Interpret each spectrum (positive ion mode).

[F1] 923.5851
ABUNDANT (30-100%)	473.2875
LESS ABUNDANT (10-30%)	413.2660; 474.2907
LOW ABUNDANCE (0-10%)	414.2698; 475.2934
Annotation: Ion formula C52H84NaO12+; adduct and structure open. Class: Steroids and steroid derivatives. Estimated probability 0.96. Observed at 691 s.
Assigned peaks: 413.2660 C24H38NaO4+

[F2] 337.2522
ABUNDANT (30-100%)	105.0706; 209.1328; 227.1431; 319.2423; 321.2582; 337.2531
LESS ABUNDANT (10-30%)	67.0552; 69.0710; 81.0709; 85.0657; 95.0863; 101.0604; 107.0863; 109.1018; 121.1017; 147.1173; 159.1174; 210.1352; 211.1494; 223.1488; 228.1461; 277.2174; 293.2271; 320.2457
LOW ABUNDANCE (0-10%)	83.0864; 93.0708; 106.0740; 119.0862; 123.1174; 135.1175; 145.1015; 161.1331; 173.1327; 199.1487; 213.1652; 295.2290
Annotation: Ion formula probably C24H33O+. May be an in-source fragment. Estimated probability 0.81. Observed at 691 s.
Assigned peaks: 67.0552 C5H7+; 69.0710 C5H9+; 81.0709 C6H9+; 83.0864 C6H11+; 85.0657 C5H9O+; 93.0708 C7H9+; 95.0863 C7H11+; 105.0706 C8H9+; 107.0863 C8H11+; 109.1018 C8H13+; 119.0862 C9H11+; 121.1017 C9H13+; 123.1174 C9H15+; 135.1175 C10H15+; 145.1015 C11H13+ loss of C13H20O; 147.1173 C11H15+ loss of C13H18O; 159.1174 C12H15+ loss of C12H18O; 161.1331 C12H17+ loss of C12H16O; 173.1327 C13H17+ loss of C11H16O; 199.1487 C15H19+ loss of C9H14O; 209.1328 C16H17+ loss of C8H16O; 211.1494 C16H19+ loss of C8H14O; 213.1652 C16H21+ loss of C8H12O; 223.1488 C17H19+ loss of C7H14O; 227.1431 C16H19O+ loss of C8H14; 293.2271 C22H29+ loss of C2H4O; 319.2423 C24H31+ loss of H2O; 337.2531 precursor

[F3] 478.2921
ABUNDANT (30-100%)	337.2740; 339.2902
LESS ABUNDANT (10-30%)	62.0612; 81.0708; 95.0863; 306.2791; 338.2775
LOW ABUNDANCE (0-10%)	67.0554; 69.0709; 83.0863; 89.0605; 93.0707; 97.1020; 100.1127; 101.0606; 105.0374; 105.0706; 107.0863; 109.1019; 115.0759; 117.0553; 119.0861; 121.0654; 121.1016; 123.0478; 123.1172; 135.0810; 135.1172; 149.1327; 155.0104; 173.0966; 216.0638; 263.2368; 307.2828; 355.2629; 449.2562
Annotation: [M+H]+ of LPE 18:2, C23H44NO7P (rule-based lipid annotation). Observed at 691 s.
Assigned peaks: 62.0612 C2H8NO+; 67.0554 C5H7+; 69.0709 C5H9+; 81.0708 C6H9+; 83.0863 C6H11+; 89.0605 C4H9O2+; 93.0707 C7H9+; 95.0863 C7H11+; 97.1020 C7H13+; 101.0606 C5H9O2+; 105.0706 C8H9+; 107.0863 C8H11+; 109.1019 C8H13+; 121.1016 C9H13+; 123.1172 C9H15+; 135.1172 C10H15+; 149.1327 C11H17+; 155.0104 C3H8O5P+; 173.0966 C12H13O+; 216.0638 C5H15NO6P+; 263.2368 C18H31O+; 306.2791 C20H36NO+ loss of C3H9O6P; 337.2740 C21H37O3+ loss of C2H8NO4P; 339.2902 C21H39O3+ loss of C2H6NO4P; 355.2629 C17H40O5P+ loss of C6H5NO2

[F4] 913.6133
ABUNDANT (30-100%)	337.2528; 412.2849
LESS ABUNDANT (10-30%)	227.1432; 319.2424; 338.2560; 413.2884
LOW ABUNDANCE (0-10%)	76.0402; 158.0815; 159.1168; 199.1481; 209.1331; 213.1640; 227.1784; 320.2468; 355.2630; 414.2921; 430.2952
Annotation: Ion formula C52H85N2O11+; adduct and structure open. Estimated probability 0.96. Observed at 693 s.
Assigned peaks: 76.0402 C2H6NO2+; 158.0815 C7H12NO3+; 209.1331 C16H17+; 227.1432 C16H19O+; 319.2424 C24H31+; 337.2528 C24H33O+; 355.2630 C24H35O2+; 412.2849 C26H38NO3+; 430.2952 C26H40NO4+

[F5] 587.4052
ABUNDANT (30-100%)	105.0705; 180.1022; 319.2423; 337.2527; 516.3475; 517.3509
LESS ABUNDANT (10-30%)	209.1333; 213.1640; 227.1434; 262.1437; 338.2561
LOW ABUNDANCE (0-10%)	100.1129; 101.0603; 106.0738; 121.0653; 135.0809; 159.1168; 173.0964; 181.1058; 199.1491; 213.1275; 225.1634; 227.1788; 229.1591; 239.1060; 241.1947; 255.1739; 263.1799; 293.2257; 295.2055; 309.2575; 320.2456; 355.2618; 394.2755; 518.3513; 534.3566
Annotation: Ion C34H55N2O6+, likely [M+NH4]+ of C34H51NO6; structure open. Class: Steroids and steroid derivatives. Estimated probability 0.98. Observed at 696 s.
Structure candidates for C34H51NO6 [M+NH4]+, most likely first: COC(=O)C(Cc1ccccc1)NC(=O)CCC(C)C1CCC2C3C(O)CC4CC(O)CCC4(C)C3CC(O)C12C (6%); CC(CCC(=O)NCC(=O)OCCc1ccccc1)C1CCC2C3C(O)CC4CC(O)CCC4(C)C3CC(O)C12C (in silico) (5%); something else (89%)
Assigned peaks: 105.0705 C8H9+; 180.1022 C10H14NO2+; 199.1491 C15H19+; 209.1333 C16H17+; 213.1640 C16H21+; 227.1434 C16H19O+; 241.1947 C18H25+; 262.1437 C15H20NO3+; 319.2423 C24H31+; 337.2527 C24H33O+; 355.2618 C19H35N2O4+; 394.2755 C26H36NO2+ loss of C8H19NO4; 516.3475 C34H46NO3+ loss of H9NO3; 534.3566 C34H48NO4+ loss of 2 H2O + NH3

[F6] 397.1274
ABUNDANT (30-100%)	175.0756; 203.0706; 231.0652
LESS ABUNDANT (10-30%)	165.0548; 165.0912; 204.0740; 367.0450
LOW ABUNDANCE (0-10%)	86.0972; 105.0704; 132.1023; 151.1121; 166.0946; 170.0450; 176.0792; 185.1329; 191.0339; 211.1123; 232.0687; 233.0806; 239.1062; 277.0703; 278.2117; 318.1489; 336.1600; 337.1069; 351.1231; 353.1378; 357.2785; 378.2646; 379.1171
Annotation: Ion formula C22H21O7+; adduct and structure open. Estimated probability 0.99. Observed at 698 s.
Assigned peaks: 165.0548 C9H9O3+; 165.0912 C10H13O2+; 175.0756 C11H11O2+; 203.0706 C12H11O3+ loss of C10H10O4; 231.0652 C13H11O4+ loss of C9H10O3; 337.1069 C20H17O5+ loss of C2H4O2; 351.1231 C21H19O5+ loss of CH2O2; 353.1378 C21H21O5+ loss of CO2; 379.1171 C22H19O6+ loss of H2O

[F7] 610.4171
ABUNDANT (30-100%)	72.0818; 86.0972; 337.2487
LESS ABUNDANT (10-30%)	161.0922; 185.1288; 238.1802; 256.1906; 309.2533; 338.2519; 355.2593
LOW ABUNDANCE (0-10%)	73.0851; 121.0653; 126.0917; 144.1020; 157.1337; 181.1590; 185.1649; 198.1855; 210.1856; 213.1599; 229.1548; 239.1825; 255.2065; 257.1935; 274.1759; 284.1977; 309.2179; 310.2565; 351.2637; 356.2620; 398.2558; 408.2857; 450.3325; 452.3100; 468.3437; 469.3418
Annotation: Ion C31H56N5O7+, likely [M+H]+ of C31H55N5O7; structure open. Class: Peptidomimetics. Estimated probability 0.98. Observed at 699 s.
Assigned peaks: 72.0818 C4H10N+; 86.0972 C5H12N+; 126.0917 C7H12NO+; 157.1337 C8H17N2O+; 161.0922 C6H13N2O3+; 185.1288 C9H17N2O2+; 185.1649 C10H21N2O+; 210.1856 C13H24NO+; 213.1599 C11H21N2O2+; 238.1802 C14H24NO2+; 256.1906 C14H26NO3+; 337.2487 C19H33N2O3+; 355.2593 C19H35N2O4+; 468.3437 C25H46N3O5+ loss of C6H10N2O2

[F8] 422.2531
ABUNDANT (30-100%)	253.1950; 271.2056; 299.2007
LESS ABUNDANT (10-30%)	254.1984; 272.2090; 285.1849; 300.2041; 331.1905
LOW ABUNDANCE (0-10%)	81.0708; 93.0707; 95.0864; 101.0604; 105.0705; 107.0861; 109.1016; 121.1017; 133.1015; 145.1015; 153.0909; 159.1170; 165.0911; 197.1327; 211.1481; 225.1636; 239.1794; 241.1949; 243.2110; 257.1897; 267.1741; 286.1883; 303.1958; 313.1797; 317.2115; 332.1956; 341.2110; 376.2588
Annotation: Ion C23H36NO6+, likely [M+NH4]+ of C23H32O6; structure open. Estimated probability 0.94. Observed at 699 s.
Assigned peaks: 105.0705 C8H9+; 107.0861 C8H11+; 121.1017 C9H13+; 133.1015 C10H13+; 145.1015 C11H13+; 153.0909 C9H13O2+; 165.0911 C10H13O2+; 225.1636 C17H21+ loss of C6H15NO6; 239.1794 C18H23+ loss of C5H13NO6; 241.1949 C18H25+ loss of C5H11NO6; 253.1950 C19H25+ loss of C4H11NO6; 257.1897 C18H25O+ loss of C5H11NO5; 271.2056 C19H27O+ loss of C4H9NO5; 285.1849 C19H25O2+ loss of C4H11NO4; 299.2007 C20H27O2+ loss of C3H9NO4; 303.1958 C19H27O3+ loss of C4H9NO3; 313.1797 C20H25O3+ loss of C3H11NO3; 317.2115 C20H29O3+ loss of C3H7NO3; 331.1905 C20H27O4+ loss of C3H9NO2; 341.2110 C22H29O3+ loss of CH7NO3

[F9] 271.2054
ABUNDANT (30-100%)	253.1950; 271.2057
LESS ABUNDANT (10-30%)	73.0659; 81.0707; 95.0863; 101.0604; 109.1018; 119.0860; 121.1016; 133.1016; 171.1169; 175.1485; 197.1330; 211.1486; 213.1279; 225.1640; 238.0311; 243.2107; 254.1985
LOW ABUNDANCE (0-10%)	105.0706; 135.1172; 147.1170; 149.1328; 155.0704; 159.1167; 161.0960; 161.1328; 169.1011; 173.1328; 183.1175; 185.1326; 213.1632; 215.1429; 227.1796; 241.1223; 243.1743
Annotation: Ion formula C19H27O+; adduct and structure open. Estimated probability 1.00. Co-elutes with F8, which gives this ion as a fragment: possibly formed in the source. Observed at 700 s.
Assigned peaks: 73.0659 C4H9O+ loss of C15H18; 81.0707 C6H9+ loss of C13H18O; 95.0863 C7H11+ loss of C12H16O; 105.0706 C8H9+ loss of C11H18O; 109.1018 C8H13+ loss of C11H14O; 119.0860 C9H11+ loss of C10H16O; 121.1016 C9H13+ loss of C10H14O; 133.1016 C10H13+ loss of C9H14O; 135.1172 C10H15+ loss of C9H12O; 147.1170 C11H15+ loss of C8H12O; 149.1328 C11H17+ loss of C8H10O; 159.1167 C12H15+ loss of C7H12O; 161.0960 C11H13O+ loss of C8H14; 161.1328 C12H17+ loss of C7H10O; 169.1011 C13H13+ loss of C6H14O; 171.1169 C13H15+ loss of C6H12O; 173.1328 C13H17+ loss of C6H10O; 175.1485 C13H19+ loss of C6H8O; 183.1175 C14H15+ loss of C5H12O; 185.1326 C14H17+ loss of C5H10O; 197.1330 C15H17+ loss of C4H10O; 211.1486 C16H19+ loss of C3H8O; 213.1279 C15H17O+ loss of C4H10; 215.1429 C15H19O+ loss of C4H8; 225.1640 C17H21+ loss of C2H6O; 227.1796 C17H23+ loss of C2H4O; 243.1743 C17H23O+ loss of C2H4; 243.2107 C18H27+ loss of CO; 253.1950 C19H25+ loss of H2O; 271.2057 precursor

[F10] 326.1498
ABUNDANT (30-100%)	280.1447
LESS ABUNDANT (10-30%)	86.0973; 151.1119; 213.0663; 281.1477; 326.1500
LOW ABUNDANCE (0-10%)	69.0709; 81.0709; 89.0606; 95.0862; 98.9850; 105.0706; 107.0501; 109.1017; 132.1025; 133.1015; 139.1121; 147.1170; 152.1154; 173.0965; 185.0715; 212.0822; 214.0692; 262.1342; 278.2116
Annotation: Ion C18H20N3O3+, likely [M+H]+ of C18H19N3O3; structure open. Estimated probability 0.99. Observed at 701 s.
Structure candidates for C18H19N3O3 [M+H]+, most likely first: CCC(C)C(NC(=O)c1cc2c(cn1)[nH]c1ccccc12)C(=O)O (14%); something else (86%)
Assigned peaks: 86.0973 C5H12N+; 105.0706 C8H9+; 132.1025 C6H14NO2+ loss of C12H6N2O; 139.1121 C9H15O+ loss of C9H5N3O2; 151.1119 C10H15O+ loss of C8H5N3O2; 185.0715 C11H9N2O+ loss of C7H11NO2; 212.0822 C12H10N3O+ loss of C6H10O2; 213.0663 C12H9N2O2+ loss of C6H11NO; 280.1447 C17H18N3O+ loss of CH2O2; 326.1500 precursor

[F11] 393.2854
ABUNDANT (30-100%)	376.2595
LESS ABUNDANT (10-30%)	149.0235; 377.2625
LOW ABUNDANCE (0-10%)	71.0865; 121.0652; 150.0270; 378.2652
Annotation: Ion formula probably C21H37N4O3+. Estimated probability 0.64. Observed at 701 s.
Structure candidates for C21H33N3O3 [M+NH4]+, most likely first: CC(C)(C)C(=O)Nc1cc(NC(=O)C(C)(C)C)cc(NC(=O)C(C)(C)C)c1 (25%); something else (75%)
Assigned peaks: 149.0235 C8H5O3+; 376.2595 C21H34N3O3+ loss of NH3

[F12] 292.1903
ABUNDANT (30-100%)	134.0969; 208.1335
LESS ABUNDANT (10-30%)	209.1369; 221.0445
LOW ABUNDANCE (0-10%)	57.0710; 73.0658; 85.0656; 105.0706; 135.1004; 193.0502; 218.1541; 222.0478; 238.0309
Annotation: Ion C17H26NO3+, likely [M+H]+ of C17H25NO3; structure open. Class: Carboxylic acids and derivatives. Estimated probability 1.00. Observed at 702 s.
Assigned peaks: 85.0656 C5H9O+; 105.0706 C8H9+ loss of C9H17NO3; 134.0969 C9H12N+ loss of C8H14O3; 208.1335 C12H18NO2+ loss of C5H8O

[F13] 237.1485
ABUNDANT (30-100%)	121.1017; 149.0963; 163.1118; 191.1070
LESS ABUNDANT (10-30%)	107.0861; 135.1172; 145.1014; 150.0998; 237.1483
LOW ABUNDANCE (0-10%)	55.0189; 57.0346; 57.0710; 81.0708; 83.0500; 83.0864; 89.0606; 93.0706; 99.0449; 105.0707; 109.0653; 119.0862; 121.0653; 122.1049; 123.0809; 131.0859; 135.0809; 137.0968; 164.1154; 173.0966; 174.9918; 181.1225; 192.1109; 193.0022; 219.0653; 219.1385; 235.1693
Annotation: Ion formula C14H21O3+; adduct and structure open. Estimated probability 1.00. Observed at 703 s.
Assigned peaks: 57.0710 C4H9+ loss of C10H12O3; 83.0500 C5H7O+ loss of C9H14O2; 83.0864 C6H11+ loss of C8H10O3; 93.0706 C7H9+ loss of C7H12O3; 105.0707 C8H9+ loss of C6H12O3; 107.0861 C8H11+ loss of C6H10O3; 109.0653 C7H9O+ loss of C7H12O2; 121.1017 C9H13+ loss of C5H8O3; 135.1172 C10H15+ loss of C4H6O3; 145.1014 C11H13+ loss of C3H8O3; 149.0963 C10H13O+ loss of C4H8O2; 163.1118 C11H15O+ loss of C3H6O2; 173.0966 C12H13O+ loss of C2H8O2; 181.1225 C11H17O2+ loss of C3H4O; 191.1070 C12H15O2+ loss of C2H6O; 237.1483 precursor

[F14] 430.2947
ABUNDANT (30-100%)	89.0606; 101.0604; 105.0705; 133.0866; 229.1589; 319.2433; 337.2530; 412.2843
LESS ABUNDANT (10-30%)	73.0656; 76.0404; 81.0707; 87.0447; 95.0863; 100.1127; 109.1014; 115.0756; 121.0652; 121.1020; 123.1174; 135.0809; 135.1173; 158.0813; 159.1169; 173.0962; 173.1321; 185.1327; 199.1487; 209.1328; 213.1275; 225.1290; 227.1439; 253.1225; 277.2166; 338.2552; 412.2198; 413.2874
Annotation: [M+H-2H2O]+ of C26H43NO6: glycocholic acid, CC(CCC(=O)NCC(=O)O)C1CCC2C3C(O)CC4CC(O)CCC4(C)C3CC(O)C12C, or an isomer much like it. Class: Steroids and steroid derivatives. Estimated probability 0.93. Observed at 704 s.
Structure candidates, most likely first: glycocholic acid, CC(CCC(=O)NCC(=O)O)C1CCC2C3C(O)CC4CC(O)CCC4(C)C3CC(O)C12C as [M+H-2H2O]+ (44%); CC(CCC(=O)NCC(=O)O)C1CCC2C3(O)CCC4CC(O)CCC4(C)C3CC(O)C12C as [M+H-2H2O]+ (13%); glycohyocholic acid, CC(CCC(=O)NCC(=O)O)C1CCC2C3C(O)C(O)C4CC(O)CCC4(C)C3CCC12C as [M+H-2H2O]+ (8%); CC(CCC(=O)NCC(=O)O)C1CCC2C3C(O)C=C4CC(O)CCC4(C)C3CCC12C as [M+H-H2O]+ (6%); something else (29%)
Assigned peaks: 73.0656 C4H9O+; 76.0404 C2H6NO2+; 81.0707 C6H9+; 87.0447 C4H7O2+; 95.0863 C7H11+; 100.1127 C6H14N+; 101.0604 C5H9O2+; 105.0705 C8H9+; 109.1014 C8H13+; 115.0756 C6H11O2+; 121.1020 C9H13+; 123.1174 C9H15+; 135.1173 C10H15+; 158.0813 C7H12NO3+; 159.1169 C12H15+; 173.0962 C12H13O+; 173.1321 C13H17+; 185.1327 C14H17+; 199.1487 C15H19+; 209.1328 C16H17+; 213.1275 C15H17O+; 225.1290 C16H17O+; 227.1439 C16H19O+; 229.1589 C16H21O+; 277.2166 C18H29O2+ loss of C8H11NO2; 319.2433 C24H31+ loss of C2H9NO4; 337.2530 C24H33O+ loss of C2H7NO3; 412.2843 C26H38NO3+ loss of H2O

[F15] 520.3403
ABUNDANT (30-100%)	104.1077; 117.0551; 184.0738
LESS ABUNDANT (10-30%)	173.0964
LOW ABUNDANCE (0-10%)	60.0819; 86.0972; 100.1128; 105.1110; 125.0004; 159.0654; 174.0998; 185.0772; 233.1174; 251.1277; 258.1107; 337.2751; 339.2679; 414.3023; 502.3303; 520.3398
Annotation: LPC 18:2, C26H50NO7P, [M+H]+; lysophosphatidylcholine by its class-specific fragments. The chain is known only by its carbons and double bonds. Observed at 704 s.
Assigned peaks: 86.0972 C5H12N+; 104.1077 C5H14NO+; 117.0551 C5H9O3+; 159.0654 C7H11O4+; 173.0964 C12H13O+; 184.0738 C5H15NO4P+; 251.1277 C14H19O4+; 337.2751 C21H37O3+ loss of C5H14NO4P; 414.3023 C26H40NO3+ loss of H11O4P; 502.3303 C26H49NO6P+ loss of H2O; 520.3398 precursor

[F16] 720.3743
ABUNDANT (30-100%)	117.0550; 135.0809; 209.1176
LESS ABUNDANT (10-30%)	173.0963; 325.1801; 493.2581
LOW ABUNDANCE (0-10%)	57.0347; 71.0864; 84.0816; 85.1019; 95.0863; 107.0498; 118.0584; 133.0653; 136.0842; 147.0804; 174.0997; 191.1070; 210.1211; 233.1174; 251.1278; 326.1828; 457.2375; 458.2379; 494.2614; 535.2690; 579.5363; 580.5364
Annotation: Ion C41H54NO10+, likely [M+NH4]+ of C41H50O10; structure open. Class: Benzene and substituted derivatives. Estimated probability 0.94. Observed at 705 s.
Structure candidates for C41H50O10 [M+NH4]+, most likely first: CC(=O)OCC(O)COc1ccc(C(C)(C)c2ccc(OCC(O)COc3ccc(C(C)(C)c4ccc(OCC(O)CO)cc4)cc3)cc2)cc1 (in silico) (13%); something else (87%)
Assigned peaks: 57.0347 C3H5O+; 117.0550 C5H9O3+; 173.0963 C12H13O+; 191.1070 C12H15O2+; 209.1176 C12H17O3+; 233.1174 C14H17O3+; 251.1278 C14H19O4+; 325.1801 C21H25O3+; 457.2375 C30H33O4+; 493.2581 C30H37O6+; 535.2690 C32H39O7+ loss of C9H15NO3

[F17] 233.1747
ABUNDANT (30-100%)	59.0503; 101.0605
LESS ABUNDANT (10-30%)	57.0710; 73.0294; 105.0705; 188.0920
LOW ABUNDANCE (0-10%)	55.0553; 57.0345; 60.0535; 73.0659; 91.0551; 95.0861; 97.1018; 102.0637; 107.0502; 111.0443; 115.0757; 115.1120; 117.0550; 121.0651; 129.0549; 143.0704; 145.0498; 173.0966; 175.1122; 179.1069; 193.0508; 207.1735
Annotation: Ion C12H25O4+, likely [M+H]+ of C12H24O4; structure open. Estimated probability 0.90. Observed at 708 s.
Assigned peaks: 57.0345 C3H5O+ loss of C9H20O3; 57.0710 C4H9+ loss of C8H16O4; 59.0503 C3H7O+ loss of C9H18O3; 73.0294 C3H5O2+ loss of C9H20O2; 95.0861 C7H11+ loss of C5H14O4; 97.1018 C7H13+ loss of C5H12O4; 101.0605 C5H9O2+ loss of C7H16O2; 105.0705 C8H9+ loss of C4H16O4

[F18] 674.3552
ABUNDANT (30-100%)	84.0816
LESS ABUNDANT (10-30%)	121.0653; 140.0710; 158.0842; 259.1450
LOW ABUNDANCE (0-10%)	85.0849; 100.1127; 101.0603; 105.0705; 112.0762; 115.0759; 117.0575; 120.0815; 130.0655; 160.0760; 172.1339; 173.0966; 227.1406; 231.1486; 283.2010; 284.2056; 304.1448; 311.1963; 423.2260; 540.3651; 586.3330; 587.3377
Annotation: Ion C37H48N5O7+, likely [M+H]+ of C37H47N5O7; structure open. Class: Carboxylic acids and derivatives. Estimated probability 0.93. Observed at 708 s.
Structure candidates for C37H47N5O7 [M+H]+, most likely first: COn1cc(CC2NC(=O)C(CCCCCC(=O)C(C)O)NC(=O)C3CCCCN3C(=O)C(Cc3ccccc3)NC2=O)c2ccccc21 (in silico) (21%); something else (79%)
Assigned peaks: 84.0816 C5H10N+; 100.1127 C6H14N+; 101.0603 C5H9O2+; 112.0762 C6H10NO+; 130.0655 C9H8N+; 140.0710 C7H10NO2+; 158.0842 C10H10N2+•; 160.0760 C10H10NO+; 172.1339 C9H18NO2+; 173.0966 C12H13O+; 227.1406 C11H19N2O3+; 259.1450 C15H19N2O2+; 304.1448 C19H18N3O+; 423.2260 C20H31N4O6+

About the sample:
Species: Fusarium fujikuroi
Mass spectrometer: Q Exactive
Medium: low-nitrogen ICI medium (6 mM NH4NO3)
Treatment: conditioned medium of R. solanacearum GMI1000 (ralsolamycin producer)
Material: culture extract
Study: Fusarium
